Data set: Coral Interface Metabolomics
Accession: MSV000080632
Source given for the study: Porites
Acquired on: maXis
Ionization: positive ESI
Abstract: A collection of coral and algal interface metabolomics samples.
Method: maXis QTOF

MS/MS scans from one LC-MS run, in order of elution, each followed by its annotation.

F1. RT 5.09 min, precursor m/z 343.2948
95.0832 [20] 96.8891 [9] 109.1034 [13] 112.9872 [9] 144.0883 [10] 151.1061 [9] 154.9372 [12] 173.1289 [14](C8H17N2O2+) 185.0101 [11] 191.0147 [12] 228.9837 [9] 240.2321 [100](C15H30NO+) 241.2352 [20] 242.2373 [10]
Best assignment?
The ion is C19H39N2O3+.

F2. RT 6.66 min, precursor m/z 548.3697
86.0971 [19](C5H12N+) 104.1076 [12](C5H14NO+) 140.0649 [10] 171.1258 [10] 176.8840 [10] 184.0725 [100](C5H15NO4P+) 185.0785 [11] 221.1435 [12] 223.0602 [13] 242.2773 [10] 259.2066 [10](C18H27O+) 270.3069 [9] 490.2905 [11](C24H45NO7P+ loss of C4H10) 528.3358 [10]
Identity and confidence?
Fragments are those of a lysophosphatidylcholine. Mass fits LPC 20:2, C28H54NO7P, as [M+H]+.

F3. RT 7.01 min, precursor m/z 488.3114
120.9660 [11] 151.1084 [12](C8H16NaO+) 176.9903 [64] 194.9989 [17] 228.9785 [6] 347.2902 [8] 365.3012 [29](C21H42NaO3+) 366.3133 [10](C19H45NO3P+) 427.2560 [17] 428.2621 [9] 445.2686 [100](C21H43NaO6P+ loss of C2H5N) 446.2722 [25] 461.2193 [9] 488.3130 [7](C23H48NNaO6P+ precursor)
Annotation?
The ion is C23H48NNaO6P+. Likely class: Glycerophospholipids.

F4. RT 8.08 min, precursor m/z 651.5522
337.2704 [100](C19H38NaO3+) 338.2726 [19] 339.2853 [65](C19H40NaO3+) 340.2897 [8]
Which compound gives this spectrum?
The ion is C38H76NaO6+.

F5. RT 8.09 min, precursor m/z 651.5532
337.2711 [100](C19H38NaO3+) 338.2739 [17] 339.2857 [37](C19H40NaO3+) 340.2899 [7]
Annotation?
The ion is C38H76NaO6+.

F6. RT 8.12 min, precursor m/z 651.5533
337.2717 [100](C19H38NaO3+) 338.2751 [22] 339.2869 [16](C19H40NaO3+) 340.2916 [3]
Which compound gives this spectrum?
The ion is C38H76NaO6+.
